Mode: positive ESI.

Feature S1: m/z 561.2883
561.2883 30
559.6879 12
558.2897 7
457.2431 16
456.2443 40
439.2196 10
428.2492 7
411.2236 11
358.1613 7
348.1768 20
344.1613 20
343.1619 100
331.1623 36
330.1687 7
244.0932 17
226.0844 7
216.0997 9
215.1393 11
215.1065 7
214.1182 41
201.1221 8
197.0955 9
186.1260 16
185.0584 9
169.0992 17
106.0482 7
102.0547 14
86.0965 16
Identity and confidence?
Ion C23H41N6O10+, likely [M+H]+ of C23H40N6O10; structure open. Class: Carboxylic acids and derivatives. Estimated probability 0.94. Eluted at 1.1 min.
Candidates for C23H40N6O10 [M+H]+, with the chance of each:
CCC(C)C(NC(=O)C(CCC(=O)O)NC(=O)C(CC(N)=O)NC(=O)C(N)C(C)C)C(=O)NC(CO)C(=O)O (in silico) (0.15)
not listed (0.85)
Assigned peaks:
561.2883 precursor
457.2431 C21H35N3O8+•
456.2443 C20H34N5O7+ (loss of C3H7NO3)
439.2196 C20H31N4O7+ (loss of C3H10N2O3)
428.2492 C18H38NO10+ (loss of C5H3N5)
358.1613 C15H24N3O7+
348.1768 C14H26N3O7+
343.1619 C14H23N4O6+
331.1623 C15H25NO7+•
244.0932 C9H14N3O5+
215.1393 C10H19N2O3+
215.1065 C14H15O2+
214.1182 C9H16N3O3+
197.0955 C14H13O+
102.0547 C4H8NO2+
86.0965 C5H12N+

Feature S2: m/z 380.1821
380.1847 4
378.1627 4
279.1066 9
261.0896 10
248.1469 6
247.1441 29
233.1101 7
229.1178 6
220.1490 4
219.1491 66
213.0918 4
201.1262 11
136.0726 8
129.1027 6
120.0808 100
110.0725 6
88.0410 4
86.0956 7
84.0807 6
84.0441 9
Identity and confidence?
Ion C18H26N3O6+, likely [M+H]+ of C18H25N3O6; structure open. Class: Polypeptides. Estimated probability 0.97. Eluted at 1.3 min.
Candidates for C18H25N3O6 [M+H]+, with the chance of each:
Phe-Val-Asp, CC(C)C(NC(=O)C(N)Cc1ccccc1)C(=O)NC(CC(=O)O)C(=O)O (0.19)
not listed (0.81)
Assigned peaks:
380.1847 precursor
261.0896 C16H11N3O+•
247.1441 C14H19N2O2+ (loss of C4H7NO4)
229.1178 C10H17N2O4+ (loss of C8H9NO2)
219.1491 C13H19N2O+ (loss of C5H7NO5)
213.0918 C14H13O2+ (loss of C4H13N3O4)
201.1262 C12H15N3+•
136.0726 C3H10N3O3+
129.1027 C6H13N2O+
120.0808 C8H10N+
86.0956 C5H12N+
84.0807 C5H10N+
84.0441 C4H6NO+

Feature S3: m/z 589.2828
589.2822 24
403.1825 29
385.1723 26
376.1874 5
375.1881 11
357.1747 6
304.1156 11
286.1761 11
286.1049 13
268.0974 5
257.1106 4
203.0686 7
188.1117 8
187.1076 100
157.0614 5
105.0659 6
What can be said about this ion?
Ion C24H41N6O11+, likely [M+H]+ of C24H40N6O11; structure open. Class: Carboxylic acids and derivatives. Estimated probability 0.90. Eluted at 1.0 min.
Candidates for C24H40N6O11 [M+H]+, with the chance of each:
CC(NC(=O)C1CCCN1C(=O)C(NC(=O)C(NC(=O)C(CC(=O)O)NC(=O)C(N)CO)C(C)O)C(C)C)C(=O)O (in silico) (0.11)
not listed (0.89)
Assigned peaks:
589.2822 precursor
403.1825 C16H27N4O8+ (loss of C8H14N2O3)
385.1723 C16H25N4O7+
376.1874 C19H26N3O5+
375.1881 C15H27N4O7+
304.1156 C13H20O8+•
286.1761 C13H24N3O4+
286.1049 C13H18O7+•
268.0974 C16H14NO3+
187.1076 C8H15N2O3+
157.0614 C6H9N2O3+
105.0659 C3H9N2O2+

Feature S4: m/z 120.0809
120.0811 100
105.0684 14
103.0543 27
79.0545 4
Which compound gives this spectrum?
The ion is C8H10N+. Estimated probability 1.00. Eluted at 9.4 min.
Assigned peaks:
120.0811 precursor
103.0543 C8H7+ (loss of NH3)
79.0545 C6H7+ (loss of C2H3N)

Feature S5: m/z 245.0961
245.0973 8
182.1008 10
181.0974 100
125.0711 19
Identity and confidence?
The ion is C10H17N2O3S+. Class: Carboxylic acids and derivatives. Estimated probability 1.00. Eluted at 0.5 min.
Assigned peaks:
245.0973 precursor
181.0974 C9H13N2O2+ (loss of CH4OS)
125.0711 C6H9N2O+ (loss of C4H8O2S)

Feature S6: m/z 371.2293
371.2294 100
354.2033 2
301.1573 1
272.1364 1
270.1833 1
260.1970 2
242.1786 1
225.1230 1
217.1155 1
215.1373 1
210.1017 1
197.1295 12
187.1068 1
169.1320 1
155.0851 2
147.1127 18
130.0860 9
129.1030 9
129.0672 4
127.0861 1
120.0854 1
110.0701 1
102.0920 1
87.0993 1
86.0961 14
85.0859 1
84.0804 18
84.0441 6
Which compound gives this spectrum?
The ion is C17H31N4O5+. Estimated probability 1.00. Eluted at 0.7 min.
Candidates, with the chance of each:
Pyroglutamylisoleucyllysine, CCC(C)C(NC(=O)C1CCC(=O)N1)C(=O)NC(CCCCN)C(=O)O as [M+H]+ (0.21)
PyroGlu-Leu-Lys, CC(C)CC(NC(=O)C1CCC(=O)N1)C(=O)NC(CCCCN)C(=O)O as [M+H]+ (0.07)
glutamylisoleucyllysine, CCC(C)C(NC(=O)C(N)CCC(=O)O)C(=O)NC(CCCCN)C(=O)O as [M+H-H2O]+ (0.04)
glutamylleucyllysine, CC(C)CC(NC(=O)C(N)CCC(=O)O)C(=O)NC(CCCCN)C(=O)O as [M+H-H2O]+ (0.04)
not listed (0.64)
Assigned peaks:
371.2294 precursor
354.2033 C17H28N3O5+ (loss of NH3)
260.1970 C12H26N3O3+ (loss of C5H5NO2)
225.1230 C11H17N2O3+ (loss of C6H14N2O2)
197.1295 C10H17N2O2+ (loss of C7H14N2O3)
187.1068 C8H15N2O3+ (loss of C9H16N2O2)
155.0851 C12H11+
147.1127 C6H15N2O2+
130.0860 C6H12NO2+
129.1030 C6H13N2O+
127.0861 C6H11N2O+
102.0920 C5H12NO+
86.0961 C5H12N+
84.0804 C5H10N+
84.0441 C4H6NO+

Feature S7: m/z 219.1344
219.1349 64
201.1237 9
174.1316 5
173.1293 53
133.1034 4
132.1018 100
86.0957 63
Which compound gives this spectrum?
Ion C9H19N2O4+, likely [M+H]+ of C9H18N2O4; structure open. Class: Carboxylic acids and derivatives. Estimated probability 0.95. Eluted at 0.6 min.
Candidates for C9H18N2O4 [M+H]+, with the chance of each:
Serylleucine, CC(C)CC(NC(=O)C(N)CO)C(=O)O (0.30)
Ser-Ile, CCC(C)C(NC(=O)C(N)CO)C(=O)O (0.06)
not listed (0.64)
Assigned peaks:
219.1349 precursor
201.1237 C9H17N2O3+ (loss of H2O)
173.1293 C8H17N2O2+ (loss of CH2O2)
132.1018 C6H14NO2+ (loss of C3H5NO2)
86.0957 C5H12N+ (loss of C4H7NO4)

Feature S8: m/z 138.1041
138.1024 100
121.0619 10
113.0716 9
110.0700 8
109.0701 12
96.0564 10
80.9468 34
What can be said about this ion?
No confident match or formula. Eluted at 9.0 min.

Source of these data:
Organism: Escherichia coli
MS platform: maXis 4G
Preparation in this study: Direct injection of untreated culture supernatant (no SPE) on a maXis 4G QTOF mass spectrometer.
Setting: American Gut bloom isolates
Material: culture supernatant
Method: direct injection, maXis 4G
Extract: untreated, no SPE
Study: AMG Bloom Attack untreated supernatant
